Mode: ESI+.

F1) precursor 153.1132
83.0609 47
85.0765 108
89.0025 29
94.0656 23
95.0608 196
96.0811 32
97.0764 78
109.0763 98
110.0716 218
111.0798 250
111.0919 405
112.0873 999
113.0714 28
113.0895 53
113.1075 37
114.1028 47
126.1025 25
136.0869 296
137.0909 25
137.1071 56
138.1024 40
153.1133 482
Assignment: The ion is C7H13N4+. Estimated probability 1.00. Eluted at 420 s.
Fragment ions: 83.0609 = C4H7N2+ (loss of C3H6N2); 85.0765 = C4H9N2+ (loss of C3H4N2); 95.0608 = C5H7N2+ (loss of C2H6N2); 97.0764 = C5H9N2+ (loss of C2H4N2); 109.0763 = C6H9N2+ (loss of CH4N2); 110.0716 = C5H8N3+ (loss of C2H5N); 111.0919 = C6H11N2+ (loss of CH2N2); 112.0873 = C5H10N3+ (loss of C2H3N); 114.1028 = C5H12N3+ (loss of C2HN); 136.0869 = C7H10N3+ (loss of NH3); 153.1133 = C7H13N4+ precursor

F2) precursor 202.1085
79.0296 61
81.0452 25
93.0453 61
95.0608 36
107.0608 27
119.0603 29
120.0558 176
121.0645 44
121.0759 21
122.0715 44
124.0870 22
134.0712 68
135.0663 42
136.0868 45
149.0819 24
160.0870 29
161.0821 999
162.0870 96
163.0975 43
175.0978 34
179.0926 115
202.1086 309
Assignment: The ion is C10H12N5+. Estimated probability 0.99. Eluted at 421 s.
Fragment ions: 79.0296 = C4H3N2+; 93.0453 = C5H5N2+; 120.0558 = C6H6N3+ (loss of C4H6N2); 122.0715 = C6H8N3+ (loss of C4H4N2); 134.0712 = C7H8N3+ (loss of C3H4N2); 135.0663 = C6H7N4+ (loss of C4H5N); 136.0868 = C7H10N3+ (loss of C3H2N2); 161.0821 = C8H9N4+ (loss of C2H3N); 163.0975 = C8H11N4+ (loss of C2HN); 202.1086 = C10H12N5+ precursor

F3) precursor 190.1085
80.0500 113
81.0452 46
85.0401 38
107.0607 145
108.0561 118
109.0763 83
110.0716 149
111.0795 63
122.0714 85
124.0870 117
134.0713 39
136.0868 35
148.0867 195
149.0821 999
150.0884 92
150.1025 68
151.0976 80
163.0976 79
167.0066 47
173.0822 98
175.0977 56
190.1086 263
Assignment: The ion is C9H12N5+. Estimated probability 0.97. Eluted at 421 s.
Fragment ions: 80.0500 = C5H6N+; 81.0452 = C4H5N2+; 107.0607 = C6H7N2+ (loss of C3H5N3); 108.0561 = C5H6N3+ (loss of C4H6N2); 109.0763 = C6H9N2+ (loss of C3H3N3); 110.0716 = C5H8N3+ (loss of C4H4N2); 122.0714 = C6H8N3+ (loss of C3H4N2); 124.0870 = C6H10N3+ (loss of C3H2N2); 148.0867 = C8H10N3+ (loss of CH2N2); 149.0821 = C7H9N4+ (loss of C2H3N); 150.1025 = C8H12N3+ (loss of CN2); 151.0976 = C7H11N4+ (loss of C2HN); 163.0976 = C8H11N4+ (loss of HCN); 173.0822 = C9H9N4+ (loss of NH3); 190.1086 = C9H12N5+ precursor

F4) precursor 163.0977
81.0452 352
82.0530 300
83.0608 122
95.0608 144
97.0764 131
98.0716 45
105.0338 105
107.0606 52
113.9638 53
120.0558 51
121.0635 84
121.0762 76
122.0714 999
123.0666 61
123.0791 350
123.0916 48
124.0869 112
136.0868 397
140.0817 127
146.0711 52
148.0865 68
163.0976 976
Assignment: The ion is C8H11N4+. Estimated probability 1.00. Eluted at 422 s.
Fragment ions: 81.0452 = C4H5N2+ (loss of C4H6N2); 83.0608 = C4H7N2+ (loss of C4H4N2); 95.0608 = C5H7N2+ (loss of C3H4N2); 97.0764 = C5H9N2+ (loss of C3H2N2); 98.0716 = C4H8N3+ (loss of C4H3N); 107.0606 = C6H7N2+ (loss of C2H4N2); 120.0558 = C6H6N3+ (loss of C2H5N); 121.0762 = C7H9N2+ (loss of CH2N2); 122.0714 = C6H8N3+ (loss of C2H3N); 123.0666 = C5H7N4+ (loss of C3H4); 123.0791 = C6H9N3+•; 123.0916 = C7H11N2+ (loss of CN2); 124.0869 = C6H10N3+ (loss of C2HN); 136.0868 = C7H10N3+ (loss of HCN); 146.0711 = C8H8N3+ (loss of NH3); 163.0976 = C8H11N4+ precursor

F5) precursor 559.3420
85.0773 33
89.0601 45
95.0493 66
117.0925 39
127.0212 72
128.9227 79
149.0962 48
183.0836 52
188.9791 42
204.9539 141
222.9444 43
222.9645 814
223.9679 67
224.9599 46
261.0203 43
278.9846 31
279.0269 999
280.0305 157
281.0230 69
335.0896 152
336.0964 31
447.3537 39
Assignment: Unassigned. Eluted at 425 s.

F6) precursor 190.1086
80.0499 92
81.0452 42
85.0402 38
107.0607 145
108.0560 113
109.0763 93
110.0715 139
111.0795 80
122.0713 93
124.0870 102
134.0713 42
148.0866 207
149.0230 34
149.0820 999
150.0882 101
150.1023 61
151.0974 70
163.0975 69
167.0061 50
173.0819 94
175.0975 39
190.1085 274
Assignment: The ion is C9H12N5+. Estimated probability 0.97. Eluted at 427 s.
Fragment ions: 80.0499 = C5H6N+; 81.0452 = C4H5N2+; 107.0607 = C6H7N2+ (loss of C3H5N3); 108.0560 = C5H6N3+ (loss of C4H6N2); 109.0763 = C6H9N2+ (loss of C3H3N3); 110.0715 = C5H8N3+ (loss of C4H4N2); 122.0713 = C6H8N3+ (loss of C3H4N2); 124.0870 = C6H10N3+ (loss of C3H2N2); 134.0713 = C7H8N3+ (loss of C2H4N2); 148.0866 = C8H10N3+ (loss of CH2N2); 149.0820 = C7H9N4+ (loss of C2H3N); 150.1023 = C8H12N3+ (loss of CN2); 151.0974 = C7H11N4+ (loss of C2HN); 163.0975 = C8H11N4+ (loss of HCN); 173.0819 = C9H9N4+ (loss of NH3); 190.1085 = C9H12N5+ precursor

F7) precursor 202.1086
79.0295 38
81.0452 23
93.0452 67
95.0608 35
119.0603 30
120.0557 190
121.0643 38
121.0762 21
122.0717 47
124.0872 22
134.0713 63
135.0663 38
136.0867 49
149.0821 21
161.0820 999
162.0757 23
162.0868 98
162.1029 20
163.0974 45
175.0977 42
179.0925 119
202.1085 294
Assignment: The ion is C10H12N5+. Estimated probability 0.99. Eluted at 427 s.
Fragment ions: 93.0452 = C5H5N2+; 120.0557 = C6H6N3+ (loss of C4H6N2); 122.0717 = C6H8N3+ (loss of C4H4N2); 134.0713 = C7H8N3+ (loss of C3H4N2); 136.0867 = C7H10N3+ (loss of C3H2N2); 161.0820 = C8H9N4+ (loss of C2H3N); 163.0974 = C8H11N4+ (loss of C2HN); 175.0977 = C9H11N4+ (loss of HCN); 202.1085 = C10H12N5+ precursor

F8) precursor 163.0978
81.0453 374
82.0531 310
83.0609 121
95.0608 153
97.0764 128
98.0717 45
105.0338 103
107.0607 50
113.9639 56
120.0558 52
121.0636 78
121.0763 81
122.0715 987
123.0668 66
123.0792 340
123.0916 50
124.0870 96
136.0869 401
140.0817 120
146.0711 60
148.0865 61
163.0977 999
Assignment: The ion is C8H11N4+. Estimated probability 1.00. Eluted at 428 s.
Fragment ions: 81.0453 = C4H5N2+ (loss of C4H6N2); 83.0609 = C4H7N2+ (loss of C4H4N2); 95.0608 = C5H7N2+ (loss of C3H4N2); 97.0764 = C5H9N2+ (loss of C3H2N2); 98.0717 = C4H8N3+ (loss of C4H3N); 107.0607 = C6H7N2+ (loss of C2H4N2); 120.0558 = C6H6N3+ (loss of C2H5N); 121.0763 = C7H9N2+ (loss of CH2N2); 122.0715 = C6H8N3+ (loss of C2H3N); 123.0668 = C5H7N4+ (loss of C3H4); 123.0792 = C6H9N3+•; 123.0916 = C7H11N2+ (loss of CN2); 124.0870 = C6H10N3+ (loss of C2HN); 136.0869 = C7H10N3+ (loss of HCN); 146.0711 = C8H8N3+ (loss of NH3); 163.0977 = C8H11N4+ precursor

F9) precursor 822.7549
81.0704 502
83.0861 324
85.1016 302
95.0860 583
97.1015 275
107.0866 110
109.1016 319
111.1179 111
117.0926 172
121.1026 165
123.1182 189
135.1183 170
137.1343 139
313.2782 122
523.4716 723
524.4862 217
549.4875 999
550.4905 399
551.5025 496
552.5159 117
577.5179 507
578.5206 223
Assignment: triacylglycerol; TG 48:1; C51H96O6; [M+NH4]+. Sum composition; the individual chains are not resolved. Eluted at 431 s.
Fragment ions: 81.0704 = C6H9+; 83.0861 = C6H11+; 85.1016 = C6H13+; 95.0860 = C7H11+; 97.1015 = C7H13+; 107.0866 = C8H11+; 109.1016 = C8H13+; 523.4716 = C33H63O4+; 549.4875 = C35H65O4+; 551.5025 = C35H67O4+; 577.5179 = C37H69O4+

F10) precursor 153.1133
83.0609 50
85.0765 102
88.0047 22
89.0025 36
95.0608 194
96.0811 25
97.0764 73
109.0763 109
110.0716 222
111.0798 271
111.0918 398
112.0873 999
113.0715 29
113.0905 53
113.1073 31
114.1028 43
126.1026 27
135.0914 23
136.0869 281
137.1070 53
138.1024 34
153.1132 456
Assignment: The ion is C7H13N4+. Estimated probability 1.00. Eluted at 431 s.
Fragment ions: 83.0609 = C4H7N2+ (loss of C3H6N2); 85.0765 = C4H9N2+ (loss of C3H4N2); 95.0608 = C5H7N2+ (loss of C2H6N2); 97.0764 = C5H9N2+ (loss of C2H4N2); 109.0763 = C6H9N2+ (loss of CH4N2); 110.0716 = C5H8N3+ (loss of C2H5N); 111.0918 = C6H11N2+ (loss of CH2N2); 112.0873 = C5H10N3+ (loss of C2H3N); 114.1028 = C5H12N3+ (loss of C2HN); 136.0869 = C7H10N3+ (loss of NH3); 153.1132 = C7H13N4+ precursor

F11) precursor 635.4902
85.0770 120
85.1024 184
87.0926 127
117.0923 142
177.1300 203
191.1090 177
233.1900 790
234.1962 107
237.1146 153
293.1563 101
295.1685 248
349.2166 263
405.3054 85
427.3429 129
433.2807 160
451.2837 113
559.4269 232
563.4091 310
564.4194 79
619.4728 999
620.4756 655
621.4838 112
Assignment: Unassigned. Eluted at 431 s.

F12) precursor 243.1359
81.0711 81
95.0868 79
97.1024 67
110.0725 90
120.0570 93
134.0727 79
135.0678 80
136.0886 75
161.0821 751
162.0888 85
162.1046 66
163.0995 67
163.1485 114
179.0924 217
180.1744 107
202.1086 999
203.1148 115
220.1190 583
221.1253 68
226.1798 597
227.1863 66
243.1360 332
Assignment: The ion is C12H15N6+. This ion alone may not settle the call. Estimated probability 0.95. Eluted at 432 s.
Fragment ions: 161.0821 = C8H9N4+ (loss of C4H6N2); 202.1086 = C10H12N5+ (loss of C2H3N); 243.1360 = C12H15N6+ precursor

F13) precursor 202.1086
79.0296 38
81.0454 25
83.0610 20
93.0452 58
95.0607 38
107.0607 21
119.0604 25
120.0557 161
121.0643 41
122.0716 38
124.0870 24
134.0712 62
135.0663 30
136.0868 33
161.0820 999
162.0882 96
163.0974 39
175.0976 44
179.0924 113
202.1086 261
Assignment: The ion is C10H12N5+. Estimated probability 0.99. Eluted at 433 s.
Fragment ions: 93.0452 = C5H5N2+; 120.0557 = C6H6N3+ (loss of C4H6N2); 134.0712 = C7H8N3+ (loss of C3H4N2); 161.0820 = C8H9N4+ (loss of C2H3N); 175.0976 = C9H11N4+ (loss of HCN); 202.1086 = C10H12N5+ precursor

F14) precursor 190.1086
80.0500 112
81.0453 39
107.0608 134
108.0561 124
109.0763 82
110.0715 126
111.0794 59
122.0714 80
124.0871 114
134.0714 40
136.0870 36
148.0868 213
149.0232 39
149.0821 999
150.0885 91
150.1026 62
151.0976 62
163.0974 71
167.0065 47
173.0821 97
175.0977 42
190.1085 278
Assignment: The ion is C9H12N5+. Estimated probability 0.97. Eluted at 433 s.
Fragment ions: 80.0500 = C5H6N+; 107.0608 = C6H7N2+ (loss of C3H5N3); 108.0561 = C5H6N3+ (loss of C4H6N2); 109.0763 = C6H9N2+ (loss of C3H3N3); 110.0715 = C5H8N3+ (loss of C4H4N2); 122.0714 = C6H8N3+ (loss of C3H4N2); 124.0871 = C6H10N3+ (loss of C3H2N2); 148.0868 = C8H10N3+ (loss of CH2N2); 149.0821 = C7H9N4+ (loss of C2H3N); 150.1026 = C8H12N3+ (loss of CN2); 151.0976 = C7H11N4+ (loss of C2HN); 163.0974 = C8H11N4+ (loss of HCN); 173.0821 = C9H9N4+ (loss of NH3); 190.1085 = C9H12N5+ precursor

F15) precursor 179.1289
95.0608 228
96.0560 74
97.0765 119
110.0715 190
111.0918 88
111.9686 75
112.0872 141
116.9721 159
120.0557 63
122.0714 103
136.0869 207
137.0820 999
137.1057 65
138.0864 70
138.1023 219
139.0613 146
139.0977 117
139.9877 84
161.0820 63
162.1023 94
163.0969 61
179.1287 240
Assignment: The ion is C9H15N4+. Estimated probability 1.00. Eluted at 435 s.
Fragment ions: 95.0608 = C5H7N2+ (loss of C4H8N2); 96.0560 = C4H6N3+ (loss of C5H9N); 97.0765 = C5H9N2+ (loss of C4H6N2); 110.0715 = C5H8N3+ (loss of C4H7N); 111.0918 = C6H11N2+ (loss of C3H4N2); 112.0872 = C5H10N3+ (loss of C4H5N); 120.0557 = C6H6N3+ (loss of C3H9N); 122.0714 = C6H8N3+ (loss of C3H7N); 136.0869 = C7H10N3+ (loss of C2H5N); 137.0820 = C6H9N4+ (loss of C3H6); 138.1023 = C7H12N3+ (loss of C2H3N); 139.0977 = C6H11N4+ (loss of C3H4); 162.1023 = C9H12N3+ (loss of NH3); 163.0969 = C8H11N4+ (loss of CH4); 179.1287 = C9H15N4+ precursor

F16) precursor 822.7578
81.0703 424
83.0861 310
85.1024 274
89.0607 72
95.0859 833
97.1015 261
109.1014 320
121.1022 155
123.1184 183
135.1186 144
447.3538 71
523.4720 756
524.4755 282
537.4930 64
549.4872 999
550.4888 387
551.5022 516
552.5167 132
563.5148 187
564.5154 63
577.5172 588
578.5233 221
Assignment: [M+NH4]+ of TG 48:1, C51H96O6 (rule-based lipid annotation). Eluted at 437 s.
Fragment ions: 81.0703 = C6H9+; 83.0861 = C6H11+; 95.0859 = C7H11+; 97.1015 = C7H13+; 109.1014 = C8H13+; 523.4720 = C33H63O4+; 549.4872 = C35H65O4+; 551.5022 = C35H67O4+; 577.5172 = C37H69O4+

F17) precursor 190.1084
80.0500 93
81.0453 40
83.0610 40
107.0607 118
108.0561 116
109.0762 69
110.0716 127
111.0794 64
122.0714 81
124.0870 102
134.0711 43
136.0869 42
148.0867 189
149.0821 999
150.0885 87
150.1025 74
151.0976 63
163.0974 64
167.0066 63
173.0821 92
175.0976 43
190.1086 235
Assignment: The ion is C9H12N5+. Estimated probability 0.97. Eluted at 439 s.
Fragment ions: 80.0500 = C5H6N+; 83.0610 = C4H7N2+; 107.0607 = C6H7N2+ (loss of C3H5N3); 108.0561 = C5H6N3+ (loss of C4H6N2); 109.0762 = C6H9N2+ (loss of C3H3N3); 110.0716 = C5H8N3+ (loss of C4H4N2); 122.0714 = C6H8N3+ (loss of C3H4N2); 124.0870 = C6H10N3+ (loss of C3H2N2); 134.0711 = C7H8N3+ (loss of C2H4N2); 136.0869 = C7H10N3+ (loss of C2H2N2); 148.0867 = C8H10N3+ (loss of CH2N2); 149.0821 = C7H9N4+ (loss of C2H3N); 150.1025 = C8H12N3+ (loss of CN2); 151.0976 = C7H11N4+ (loss of C2HN); 163.0974 = C8H11N4+ (loss of HCN); 173.0821 = C9H9N4+ (loss of NH3); 190.1086 = C9H12N5+ precursor

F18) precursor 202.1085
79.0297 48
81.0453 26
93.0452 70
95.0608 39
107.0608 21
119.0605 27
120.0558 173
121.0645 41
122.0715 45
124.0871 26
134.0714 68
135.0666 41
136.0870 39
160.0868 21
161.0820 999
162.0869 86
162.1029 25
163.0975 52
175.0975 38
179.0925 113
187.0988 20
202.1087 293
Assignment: The ion is C10H12N5+. Estimated probability 0.99. Eluted at 439 s.
Fragment ions: 79.0297 = C4H3N2+; 93.0452 = C5H5N2+; 120.0558 = C6H6N3+ (loss of C4H6N2); 122.0715 = C6H8N3+ (loss of C4H4N2); 134.0714 = C7H8N3+ (loss of C3H4N2); 135.0666 = C6H7N4+ (loss of C4H5N); 161.0820 = C8H9N4+ (loss of C2H3N); 163.0975 = C8H11N4+ (loss of C2HN); 202.1087 = C10H12N5+ precursor

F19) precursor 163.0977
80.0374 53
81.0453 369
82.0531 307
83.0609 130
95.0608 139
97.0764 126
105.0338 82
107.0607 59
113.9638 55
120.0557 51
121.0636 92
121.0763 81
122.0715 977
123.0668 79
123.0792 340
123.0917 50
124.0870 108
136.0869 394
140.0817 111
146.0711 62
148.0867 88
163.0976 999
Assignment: The ion is C8H11N4+. Estimated probability 1.00. Eluted at 440 s.
Fragment ions: 81.0453 = C4H5N2+ (loss of C4H6N2); 83.0609 = C4H7N2+ (loss of C4H4N2); 95.0608 = C5H7N2+ (loss of C3H4N2); 97.0764 = C5H9N2+ (loss of C3H2N2); 107.0607 = C6H7N2+ (loss of C2H4N2); 120.0557 = C6H6N3+ (loss of C2H5N); 121.0763 = C7H9N2+ (loss of CH2N2); 122.0715 = C6H8N3+ (loss of C2H3N); 123.0668 = C5H7N4+ (loss of C3H4); 123.0792 = C6H9N3+•; 123.0917 = C7H11N2+ (loss of CN2); 124.0870 = C6H10N3+ (loss of C2HN); 136.0869 = C7H10N3+ (loss of HCN); 146.0711 = C8H8N3+ (loss of NH3); 163.0976 = C8H11N4+ precursor

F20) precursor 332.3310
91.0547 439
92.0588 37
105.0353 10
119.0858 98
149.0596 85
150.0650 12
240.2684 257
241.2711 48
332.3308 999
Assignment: The ion is C23H42N+. Likely class: Benzene and substituted derivatives. Estimated probability 1.00. Eluted at 441 s.
Fragment ions: 91.0547 = C7H7+; 119.0858 = C9H11+; 240.2684 = C16H34N+ (loss of C7H8); 332.3308 = C23H42N+ precursor

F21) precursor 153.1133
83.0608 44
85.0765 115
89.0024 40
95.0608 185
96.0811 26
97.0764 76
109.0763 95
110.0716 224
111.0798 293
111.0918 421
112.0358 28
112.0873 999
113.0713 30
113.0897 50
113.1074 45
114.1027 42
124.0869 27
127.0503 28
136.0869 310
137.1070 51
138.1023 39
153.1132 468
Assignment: The ion is C7H13N4+. Estimated probability 1.00. Eluted at 442 s.
Fragment ions: 83.0608 = C4H7N2+ (loss of C3H6N2); 85.0765 = C4H9N2+ (loss of C3H4N2); 95.0608 = C5H7N2+ (loss of C2H6N2); 97.0764 = C5H9N2+ (loss of C2H4N2); 109.0763 = C6H9N2+ (loss of CH4N2); 110.0716 = C5H8N3+ (loss of C2H5N); 111.0918 = C6H11N2+ (loss of CH2N2); 112.0873 = C5H10N3+ (loss of C2H3N); 113.1074 = C6H13N2+ (loss of CN2); 114.1027 = C5H12N3+ (loss of C2HN); 136.0869 = C7H10N3+ (loss of NH3); 153.1132 = C7H13N4+ precursor

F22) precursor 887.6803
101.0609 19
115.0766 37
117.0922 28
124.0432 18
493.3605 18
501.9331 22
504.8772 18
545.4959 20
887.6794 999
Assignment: Unassigned. Eluted at 443 s.

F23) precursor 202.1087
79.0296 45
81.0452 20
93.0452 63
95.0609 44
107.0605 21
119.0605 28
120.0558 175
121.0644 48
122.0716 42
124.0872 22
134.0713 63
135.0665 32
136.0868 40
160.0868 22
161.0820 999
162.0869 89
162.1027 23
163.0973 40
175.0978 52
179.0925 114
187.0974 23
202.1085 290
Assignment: The ion is C10H12N5+. Estimated probability 0.99. Eluted at 445 s.
Fragment ions: 79.0296 = C4H3N2+; 93.0452 = C5H5N2+; 95.0609 = C5H7N2+; 120.0558 = C6H6N3+ (loss of C4H6N2); 122.0716 = C6H8N3+ (loss of C4H4N2); 134.0713 = C7H8N3+ (loss of C3H4N2); 161.0820 = C8H9N4+ (loss of C2H3N); 163.0973 = C8H11N4+ (loss of C2HN); 175.0978 = C9H11N4+ (loss of HCN); 202.1085 = C10H12N5+ precursor

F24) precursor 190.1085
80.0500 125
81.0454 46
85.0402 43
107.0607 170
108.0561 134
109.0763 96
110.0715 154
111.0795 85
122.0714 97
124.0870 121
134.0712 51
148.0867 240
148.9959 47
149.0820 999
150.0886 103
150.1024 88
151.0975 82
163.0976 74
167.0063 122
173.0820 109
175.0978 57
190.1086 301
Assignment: The ion is C9H12N5+. Estimated probability 0.97. Eluted at 445 s.
Fragment ions: 80.0500 = C5H6N+; 81.0454 = C4H5N2+; 107.0607 = C6H7N2+ (loss of C3H5N3); 108.0561 = C5H6N3+ (loss of C4H6N2); 109.0763 = C6H9N2+ (loss of C3H3N3); 110.0715 = C5H8N3+ (loss of C4H4N2); 122.0714 = C6H8N3+ (loss of C3H4N2); 124.0870 = C6H10N3+ (loss of C3H2N2); 134.0712 = C7H8N3+ (loss of C2H4N2); 148.0867 = C8H10N3+ (loss of CH2N2); 149.0820 = C7H9N4+ (loss of C2H3N); 150.1024 = C8H12N3+ (loss of CN2); 151.0975 = C7H11N4+ (loss of C2HN); 163.0976 = C8H11N4+ (loss of HCN); 173.0820 = C9H9N4+ (loss of NH3); 190.1086 = C9H12N5+ precursor

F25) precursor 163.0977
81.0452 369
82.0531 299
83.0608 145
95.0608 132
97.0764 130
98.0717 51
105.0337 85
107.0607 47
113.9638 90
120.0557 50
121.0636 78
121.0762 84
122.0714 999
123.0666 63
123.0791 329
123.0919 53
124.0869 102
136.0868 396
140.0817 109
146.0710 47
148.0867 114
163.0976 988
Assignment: The ion is C8H11N4+. Estimated probability 1.00. Eluted at 446 s.
Fragment ions: 81.0452 = C4H5N2+ (loss of C4H6N2); 83.0608 = C4H7N2+ (loss of C4H4N2); 95.0608 = C5H7N2+ (loss of C3H4N2); 97.0764 = C5H9N2+ (loss of C3H2N2); 98.0717 = C4H8N3+ (loss of C4H3N); 107.0607 = C6H7N2+ (loss of C2H4N2); 120.0557 = C6H6N3+ (loss of C2H5N); 121.0762 = C7H9N2+ (loss of CH2N2); 122.0714 = C6H8N3+ (loss of C2H3N); 123.0666 = C5H7N4+ (loss of C3H4); 123.0791 = C6H9N3+•; 123.0919 = C7H11N2+ (loss of CN2); 124.0869 = C6H10N3+ (loss of C2HN); 136.0868 = C7H10N3+ (loss of HCN); 146.0710 = C8H8N3+ (loss of NH3); 163.0976 = C8H11N4+ precursor

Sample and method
Listed for the study as a whole: Homo sapiens, environmental samples
MS platform: Orbitrap (Q-Exactive)
Preparation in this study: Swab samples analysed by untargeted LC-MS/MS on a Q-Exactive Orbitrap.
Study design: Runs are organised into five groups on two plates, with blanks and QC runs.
Material: swab
